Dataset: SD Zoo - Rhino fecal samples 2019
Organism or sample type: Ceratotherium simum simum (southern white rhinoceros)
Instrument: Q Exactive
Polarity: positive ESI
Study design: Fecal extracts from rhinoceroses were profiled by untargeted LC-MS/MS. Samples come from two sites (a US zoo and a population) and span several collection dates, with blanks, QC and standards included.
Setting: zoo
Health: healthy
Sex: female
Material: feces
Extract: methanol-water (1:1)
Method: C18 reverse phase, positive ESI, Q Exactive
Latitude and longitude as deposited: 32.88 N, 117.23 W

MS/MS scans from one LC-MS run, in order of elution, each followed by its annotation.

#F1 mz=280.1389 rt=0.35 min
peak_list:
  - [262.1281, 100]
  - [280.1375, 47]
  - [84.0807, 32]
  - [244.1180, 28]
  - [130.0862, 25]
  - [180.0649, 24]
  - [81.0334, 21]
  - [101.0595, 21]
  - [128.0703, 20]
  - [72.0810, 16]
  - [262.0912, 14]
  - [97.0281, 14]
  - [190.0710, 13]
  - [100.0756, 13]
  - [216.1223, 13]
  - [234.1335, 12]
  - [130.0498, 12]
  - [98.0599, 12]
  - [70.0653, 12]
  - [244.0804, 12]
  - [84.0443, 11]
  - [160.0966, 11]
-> Likely formula C11H21NO7 ([M+H]+, ion C11H22NO7+).
Peaks: 70.0653 C4H8N+; 72.0810 C4H10N+; 81.0334 C5H5O+; 84.0443 C4H6NO+; 84.0807 C5H10N+; 97.0281 C5H5O2+; 98.0599 C5H8NO+; 100.0756 C5H10NO+; 101.0595 C5H9O2+; 128.0703 C6H10NO2+; 130.0498 C5H8NO3+; 130.0862 C6H12NO2+; 160.0966 C7H14NO3+; 180.0649 C9H10NO3+; 190.0710 C7H12NO5+ (C4H10O2 lost); 216.1223 C10H18NO4+ (CH2O2 + H2O lost); 234.1335 C10H20NO5+ (CH2O2 lost); 244.1180 C11H18NO5+ (2 H2O lost); 262.1281 C11H20NO6+ (H2O lost); 280.1375 C11H22NO7+ (precursor)
Structure candidates for C11H21NO7 [M+H]+, most likely first: CC(C)C(NCC(=O)C(O)C(O)C(O)CO)C(=O)O 14%; N-(1-Deoxy-1-fructosyl)valine, CC(C)C(NCC1(O)OC(CO)C(O)C1O)C(=O)O 11%; N-(1-deoxy-fructopyranos-1-yl)-valine betaine, CC(C)C(NCC1(O)OCC(O)C(O)C1O)C(=O)O 9%; none of these 66%

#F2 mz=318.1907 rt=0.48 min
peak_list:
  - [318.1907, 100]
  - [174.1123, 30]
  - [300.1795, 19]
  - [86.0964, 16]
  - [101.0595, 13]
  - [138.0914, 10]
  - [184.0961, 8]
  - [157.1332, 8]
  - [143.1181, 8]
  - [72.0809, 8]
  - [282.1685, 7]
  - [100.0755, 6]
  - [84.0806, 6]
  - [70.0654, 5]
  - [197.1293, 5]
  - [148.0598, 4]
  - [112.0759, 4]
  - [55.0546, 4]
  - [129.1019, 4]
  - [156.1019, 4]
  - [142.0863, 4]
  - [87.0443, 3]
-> Ion formula probably C15H28NO6+.
Peaks: 55.0546 C4H7+; 70.0654 C4H8N+; 72.0809 C4H10N+; 84.0806 C5H10N+; 86.0964 C5H12N+; 87.0443 C4H7O2+; 100.0755 C5H10NO+; 101.0595 C5H9O2+; 112.0759 C6H10NO+; 138.0914 C8H12NO+; 142.0863 C7H12NO2+; 148.0598 C5H10NO4+; 156.1019 C8H14NO2+; 174.1123 C8H16NO3+; 184.0961 C9H14NO3+; 300.1795 C15H26NO5+ (H2O lost); 318.1907 C15H28NO6+ (precursor)

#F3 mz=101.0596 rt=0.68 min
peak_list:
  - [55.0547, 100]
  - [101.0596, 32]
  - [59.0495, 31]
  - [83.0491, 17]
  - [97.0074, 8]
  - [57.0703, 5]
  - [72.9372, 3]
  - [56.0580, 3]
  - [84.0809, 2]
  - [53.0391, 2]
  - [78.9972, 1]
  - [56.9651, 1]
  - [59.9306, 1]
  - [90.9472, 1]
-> The ion is C5H9O2+. Likely class: Lactones.
Peaks: 55.0547 C4H7+ (CH2O2 lost); 57.0703 C4H9+ (CO2 lost); 59.0495 C3H7O+ (C2H2O lost); 83.0491 C5H7O+ (H2O lost); 101.0596 C5H9O2+ (precursor)

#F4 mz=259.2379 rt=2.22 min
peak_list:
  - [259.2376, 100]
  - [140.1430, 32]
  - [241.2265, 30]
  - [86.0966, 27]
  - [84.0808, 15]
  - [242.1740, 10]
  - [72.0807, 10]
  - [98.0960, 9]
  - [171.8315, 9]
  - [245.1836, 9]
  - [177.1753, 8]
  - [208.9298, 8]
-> Likely formula C14H30N2O2 ([M+H]+, ion C14H31N2O2+).
Peaks: 72.0807 C4H10N+; 84.0808 C5H10N+; 86.0966 C5H12N+; 98.0960 C6H12N+; 140.1430 C9H18N+; 241.2265 C14H29N2O+ (H2O lost); 259.2376 C14H31N2O2+ (precursor)

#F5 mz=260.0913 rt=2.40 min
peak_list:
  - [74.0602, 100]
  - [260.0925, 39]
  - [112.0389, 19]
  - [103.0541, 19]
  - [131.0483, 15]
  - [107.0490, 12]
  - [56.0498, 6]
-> The ion is C14H14NO4+.
Peaks: 56.0498 C3H6N+; 74.0602 C3H8NO+; 103.0541 C8H7+; 107.0490 C7H7O+; 112.0389 C5H6NO2+; 131.0483 C9H7O+; 260.0925 C14H14NO4+ (precursor)

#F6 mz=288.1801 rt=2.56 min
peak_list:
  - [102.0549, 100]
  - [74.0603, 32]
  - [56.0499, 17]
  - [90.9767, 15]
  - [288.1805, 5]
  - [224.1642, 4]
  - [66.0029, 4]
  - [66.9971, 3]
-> Likely formula C14H25NO5 ([M+H]+, ion C14H26NO5+).
Peaks: 56.0499 C3H6N+; 74.0603 C3H8NO+; 102.0549 C4H8NO2+; 224.1642 C13H22NO2+ (CH2O2 + H2O lost); 288.1805 C14H26NO5+ (precursor)

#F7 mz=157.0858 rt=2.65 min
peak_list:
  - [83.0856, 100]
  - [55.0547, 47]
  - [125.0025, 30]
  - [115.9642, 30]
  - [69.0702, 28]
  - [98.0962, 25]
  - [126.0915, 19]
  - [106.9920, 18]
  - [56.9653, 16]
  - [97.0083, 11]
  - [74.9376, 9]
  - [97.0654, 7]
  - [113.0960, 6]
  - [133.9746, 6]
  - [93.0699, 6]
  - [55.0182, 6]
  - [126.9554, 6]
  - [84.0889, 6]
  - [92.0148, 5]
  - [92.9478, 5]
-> The ion is C8H13O3+.
Peaks: 55.0182 C3H3O+; 55.0547 C4H7+; 69.0702 C5H9+ (C3H4O3 lost); 83.0856 C6H11+ (C2H2O3 lost); 93.0699 C7H9+ (CH2O2 + H2O lost); 97.0654 C6H9O+ (C2H4O2 lost); 113.0960 C7H13O+ (CO2 lost)
Structure candidates, most likely first: Suberic acid, O=C(O)CCCCCCC(=O)O as [M+H-H2O]+ 19%; 3,3,5-trimethyloxane-2,6-dione, CC1CC(C)(C)C(=O)OC1=O as [M+H]+ 8%; 3-ethyl-3-methyloxane-2,6-dione, CCC1(C)CCC(=O)OC1=O as [M+H]+ 7%; 3,3-dimethyloxepane-2,7-dione, CC1(C)CCCC(=O)OC1=O as [M+H]+ 6%; none of these 60%

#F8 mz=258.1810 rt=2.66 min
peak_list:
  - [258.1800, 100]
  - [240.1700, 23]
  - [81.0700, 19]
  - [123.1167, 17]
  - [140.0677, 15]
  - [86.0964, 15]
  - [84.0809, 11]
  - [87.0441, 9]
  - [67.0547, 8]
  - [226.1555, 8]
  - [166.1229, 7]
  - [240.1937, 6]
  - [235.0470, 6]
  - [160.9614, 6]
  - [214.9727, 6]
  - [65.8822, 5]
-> Ion formula probably C12H24N3O3+.
Peaks: 67.0547 C5H7+; 81.0700 C6H9+; 84.0809 C5H10N+; 86.0964 C5H12N+; 87.0441 C4H7O2+; 123.1167 C9H15+; 166.1229 C10H16NO+ (C2H8N2O2 lost); 226.1555 C11H20N3O2+ (CH4O lost); 240.1700 C12H22N3O2+ (H2O lost); 258.1800 C12H24N3O3+ (precursor)

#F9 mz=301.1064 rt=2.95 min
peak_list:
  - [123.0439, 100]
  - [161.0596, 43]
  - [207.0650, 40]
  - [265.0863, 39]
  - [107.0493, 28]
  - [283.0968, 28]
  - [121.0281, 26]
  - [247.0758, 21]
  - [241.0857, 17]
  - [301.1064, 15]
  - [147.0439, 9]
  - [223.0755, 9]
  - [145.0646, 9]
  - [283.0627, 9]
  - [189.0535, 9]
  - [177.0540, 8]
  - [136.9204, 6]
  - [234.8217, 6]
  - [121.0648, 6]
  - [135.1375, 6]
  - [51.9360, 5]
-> Likely formula C17H16O5 ([M+H]+, ion C17H17O5+).
Peaks: 107.0493 C7H7O+; 121.0281 C7H5O2+; 121.0648 C8H9O+; 123.0439 C7H7O2+; 145.0646 C10H9O+; 147.0439 C9H7O2+; 161.0596 C10H9O2+; 177.0540 C10H9O3+; 189.0535 C11H9O3+; 207.0650 C11H11O4+ (C6H6O lost); 223.0755 C15H11O2+ (C2H6O3 lost); 241.0857 C15H13O3+ (C2H4O2 lost); 247.0758 C17H11O2+ (3 H2O lost); 265.0863 C17H13O3+ (2 H2O lost); 283.0968 C17H15O4+ (H2O lost); 301.1064 C17H17O5+ (precursor)

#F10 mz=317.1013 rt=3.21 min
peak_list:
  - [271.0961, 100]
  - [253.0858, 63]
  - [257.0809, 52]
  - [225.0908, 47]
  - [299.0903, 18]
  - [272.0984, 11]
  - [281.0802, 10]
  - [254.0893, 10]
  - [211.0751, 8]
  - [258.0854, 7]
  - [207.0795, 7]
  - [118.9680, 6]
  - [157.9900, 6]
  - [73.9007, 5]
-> Likely formula C17H16O6 ([M+H]+, ion C17H17O6+).
Peaks: 207.0795 C15H11O+; 211.0751 C14H11O2+; 225.0908 C15H13O2+ (C2H4O4 lost); 253.0858 C16H13O3+ (CH2O2 + H2O lost); 257.0809 C15H13O4+ (C2H4O2 lost); 271.0961 C16H15O4+ (CH2O2 lost); 281.0802 C17H13O4+ (2 H2O lost); 299.0903 C17H15O5+ (H2O lost)
Structure candidates for C17H16O6 [M+H]+, most likely first: O=C(O)Cc1cc(Cc2ccc(O)c(CC(=O)O)c2)ccc1O 10%; CC1(C)OC(CC(=O)O)CC2=C1C(=O)c1c(O)cccc1C2=O 6%; none of these 84%

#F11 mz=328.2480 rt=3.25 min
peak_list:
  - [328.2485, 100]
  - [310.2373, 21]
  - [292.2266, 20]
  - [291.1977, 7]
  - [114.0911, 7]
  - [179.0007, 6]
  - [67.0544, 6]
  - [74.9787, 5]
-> The ion is C18H34NO4+.
Peaks: 67.0544 C5H7+; 114.0911 C6H12NO+; 292.2266 C18H30NO2+ (2 H2O lost); 310.2373 C18H32NO3+ (H2O lost); 328.2485 C18H34NO4+ (precursor)

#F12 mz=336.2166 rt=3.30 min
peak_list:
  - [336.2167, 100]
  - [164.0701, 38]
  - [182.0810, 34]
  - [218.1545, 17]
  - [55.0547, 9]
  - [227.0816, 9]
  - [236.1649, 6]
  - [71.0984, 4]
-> The ion is C19H30NO4+.
Peaks: 55.0547 C4H7+; 164.0701 C9H10NO2+; 182.0810 C9H12NO3+; 218.1545 C14H20NO+; 236.1649 C14H22NO2+; 336.2167 C19H30NO4+ (precursor)

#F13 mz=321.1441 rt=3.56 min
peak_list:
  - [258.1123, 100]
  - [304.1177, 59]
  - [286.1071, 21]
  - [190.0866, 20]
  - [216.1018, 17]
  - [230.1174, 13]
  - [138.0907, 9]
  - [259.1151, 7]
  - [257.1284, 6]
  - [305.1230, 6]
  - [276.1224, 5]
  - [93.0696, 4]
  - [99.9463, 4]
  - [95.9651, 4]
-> The ion is C16H21N2O5+.
Peaks: 93.0696 C7H9+; 138.0907 C8H12NO+; 190.0866 C11H12NO2+; 216.1018 C13H14NO2+; 230.1174 C14H16NO2+ (C2H5NO3 lost); 257.1284 C15H17N2O2+ (CH2O2 + H2O lost); 258.1123 C15H16NO3+ (CH5NO2 lost); 276.1224 C15H18NO4+ (CH3NO lost); 286.1071 C16H16NO4+ (H2O + NH3 lost); 304.1177 C16H18NO5+ (NH3 lost)

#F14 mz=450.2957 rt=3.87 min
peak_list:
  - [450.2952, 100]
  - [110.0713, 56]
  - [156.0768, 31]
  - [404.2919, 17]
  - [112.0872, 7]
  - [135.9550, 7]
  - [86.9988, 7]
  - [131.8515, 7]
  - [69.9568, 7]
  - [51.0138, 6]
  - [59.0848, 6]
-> Likely formula C24H39N3O5 ([M+H]+, ion C24H40N3O5+).
Peaks: 59.0848 C4H11+; 110.0713 C5H8N3+; 112.0872 C5H10N3+; 156.0768 C6H10N3O2+; 404.2919 C23H38N3O3+ (CH2O2 lost); 450.2952 C24H40N3O5+ (precursor)

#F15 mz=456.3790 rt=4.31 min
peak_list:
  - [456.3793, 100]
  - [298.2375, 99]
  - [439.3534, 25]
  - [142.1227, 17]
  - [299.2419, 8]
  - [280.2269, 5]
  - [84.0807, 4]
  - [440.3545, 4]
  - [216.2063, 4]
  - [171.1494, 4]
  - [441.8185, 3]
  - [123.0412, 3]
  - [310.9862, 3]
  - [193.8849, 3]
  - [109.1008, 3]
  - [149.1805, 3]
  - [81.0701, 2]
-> Likely formula C25H49N3O4 ([M+H]+, ion C25H50N3O4+). Likely class: Fatty Acyls.
Peaks: 84.0807 C5H10N+; 142.1227 C8H16NO+; 216.2063 C11H26N3O+; 280.2269 C17H30NO2+; 298.2375 C17H32NO3+; 439.3534 C25H47N2O4+ (NH3 lost); 456.3793 C25H50N3O4+ (precursor)

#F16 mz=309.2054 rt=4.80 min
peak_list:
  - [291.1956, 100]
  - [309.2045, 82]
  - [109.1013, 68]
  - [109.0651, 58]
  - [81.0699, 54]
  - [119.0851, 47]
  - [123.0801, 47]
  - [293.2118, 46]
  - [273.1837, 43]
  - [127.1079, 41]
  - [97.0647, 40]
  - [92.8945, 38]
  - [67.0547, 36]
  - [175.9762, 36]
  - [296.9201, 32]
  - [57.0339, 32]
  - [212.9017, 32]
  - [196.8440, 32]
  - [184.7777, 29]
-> The ion is C18H29O4+.
Peaks: 57.0339 C3H5O+; 67.0547 C5H7+; 81.0699 C6H9+; 97.0647 C6H9O+; 109.0651 C7H9O+; 109.1013 C8H13+; 119.0851 C9H11+; 123.0801 C8H11O+; 273.1837 C18H25O2+ (2 H2O lost); 291.1956 C18H27O3+ (H2O lost); 309.2045 C18H29O4+ (precursor)

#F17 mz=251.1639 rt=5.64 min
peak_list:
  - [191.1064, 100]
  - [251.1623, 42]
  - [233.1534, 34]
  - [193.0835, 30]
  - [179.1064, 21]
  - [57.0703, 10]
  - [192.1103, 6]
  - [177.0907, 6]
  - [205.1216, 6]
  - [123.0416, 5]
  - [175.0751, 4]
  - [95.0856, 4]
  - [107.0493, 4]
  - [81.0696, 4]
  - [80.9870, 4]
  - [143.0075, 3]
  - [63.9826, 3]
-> Likely formula C15H22O3 ([M+H]+, ion C15H23O3+).
Peaks: 57.0703 C4H9+; 95.0856 C7H11+; 177.0907 C11H13O2+ (C4H10O lost); 179.1064 C11H15O2+ (C4H8O lost); 191.1064 C12H15O2+ (C3H8O lost); 205.1216 C13H17O2+ (C2H6O lost); 233.1534 C15H21O2+ (H2O lost); 251.1623 C15H23O3+ (precursor)

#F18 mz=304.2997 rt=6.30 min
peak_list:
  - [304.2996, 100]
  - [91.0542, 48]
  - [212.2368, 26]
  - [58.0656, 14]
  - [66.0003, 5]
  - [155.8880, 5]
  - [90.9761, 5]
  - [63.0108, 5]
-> The ion is C21H38N+.
Peaks: 58.0656 C3H8N+; 91.0542 C7H7+; 212.2368 C14H30N+ (C7H8 lost); 304.2996 C21H38N+ (precursor)

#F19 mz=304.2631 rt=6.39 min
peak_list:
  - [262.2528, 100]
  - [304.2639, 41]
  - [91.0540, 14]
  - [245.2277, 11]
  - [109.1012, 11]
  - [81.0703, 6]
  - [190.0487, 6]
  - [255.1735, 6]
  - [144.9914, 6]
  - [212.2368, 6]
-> The ion is C20H34NO+.
Peaks: 81.0703 C6H9+; 91.0540 C7H7+; 109.1012 C8H13+; 212.2368 C14H30N+ (C6H4O lost); 262.2528 C18H32N+ (C2H2O lost); 304.2639 C20H34NO+ (precursor)
Structure candidates for C20H33NO [M+H]+, most likely first: N-(12-phenyldodecyl)acetamide, CC(=O)NCCCCCCCCCCCCc1ccccc1 34%; N-(4-dodecylphenyl)acetamide, CCCCCCCCCCCCc1ccc(NC(C)=O)cc1 17%; none of these 49%

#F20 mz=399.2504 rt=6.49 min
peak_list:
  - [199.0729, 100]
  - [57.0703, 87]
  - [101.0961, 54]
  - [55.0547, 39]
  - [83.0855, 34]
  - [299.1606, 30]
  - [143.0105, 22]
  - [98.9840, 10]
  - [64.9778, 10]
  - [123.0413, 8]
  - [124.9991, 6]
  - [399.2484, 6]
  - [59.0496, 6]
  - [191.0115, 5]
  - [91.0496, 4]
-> The ion is C18H40O7P+.
Peaks: 55.0547 C4H7+; 57.0703 C4H9+; 59.0496 C3H7O+; 83.0855 C6H11+; 98.9840 H4O4P+; 101.0961 C6H13O+; 124.9991 C2H6O4P+; 143.0105 C2H8O5P+; 199.0729 C6H16O5P+; 299.1606 C12H28O6P+; 399.2484 C18H40O7P+ (precursor)

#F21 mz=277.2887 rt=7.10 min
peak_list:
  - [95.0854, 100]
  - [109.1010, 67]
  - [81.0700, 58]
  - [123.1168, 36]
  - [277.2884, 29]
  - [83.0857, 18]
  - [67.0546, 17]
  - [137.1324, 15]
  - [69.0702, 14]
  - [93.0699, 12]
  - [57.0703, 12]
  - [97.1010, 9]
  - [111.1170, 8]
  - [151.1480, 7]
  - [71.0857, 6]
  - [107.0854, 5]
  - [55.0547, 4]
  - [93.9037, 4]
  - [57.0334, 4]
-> The ion is C20H37+.
Peaks: 55.0547 C4H7+; 57.0703 C4H9+; 67.0546 C5H7+; 69.0702 C5H9+; 71.0857 C5H11+; 81.0700 C6H9+; 83.0857 C6H11+; 93.0699 C7H9+; 95.0854 C7H11+; 97.1010 C7H13+; 107.0854 C8H11+; 109.1010 C8H13+; 111.1170 C8H15+; 123.1168 C9H15+; 137.1324 C10H17+; 151.1480 C11H19+; 277.2884 C20H37+ (precursor)
Structure candidates for C20H38O [M+H-H2O]+, most likely first: 3,11,15-trimethyl-7-methylidenehexadec-2-en-1-ol, C=C(CCCC(C)=CCO)CCCC(C)CCCC(C)C 7%; 3,7,11,15-tetramethylhexadec-1-yn-3-ol, C#CC(C)(O)CCCC(C)CCCC(C)CCCC(C)C 4%; 2,6,11,15-tetramethylhexadeca-2,6-dien-8-ol, CC(C)=CCCC(C)=CC(O)CCC(C)CCCC(C)C 4%; none of these 85%

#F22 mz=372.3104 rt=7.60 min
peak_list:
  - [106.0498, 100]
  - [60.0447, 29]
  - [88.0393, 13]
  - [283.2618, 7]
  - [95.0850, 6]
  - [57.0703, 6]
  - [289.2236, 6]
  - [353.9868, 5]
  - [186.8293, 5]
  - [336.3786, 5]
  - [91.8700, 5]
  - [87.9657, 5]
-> The ion is C21H42NO4+.
Peaks: 57.0703 C4H9+; 60.0447 C2H6NO+; 88.0393 C3H6NO2+; 95.0850 C7H11+; 106.0498 C3H8NO3+

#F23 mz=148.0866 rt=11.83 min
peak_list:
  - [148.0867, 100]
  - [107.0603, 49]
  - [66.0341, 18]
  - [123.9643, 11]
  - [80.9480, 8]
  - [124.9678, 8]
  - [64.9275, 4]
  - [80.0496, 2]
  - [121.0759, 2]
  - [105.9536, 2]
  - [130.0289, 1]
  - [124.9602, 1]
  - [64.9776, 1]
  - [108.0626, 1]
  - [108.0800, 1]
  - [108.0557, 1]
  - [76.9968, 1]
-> The ion is C8H10N3+.
Peaks: 66.0341 C4H4N+ (C4H6N2 lost); 80.0496 C5H6N+ (C3H4N2 lost); 107.0603 C6H7N2+ (C2H3N lost); 121.0759 C7H9N2+ (HCN lost); 148.0867 C8H10N3+ (precursor)
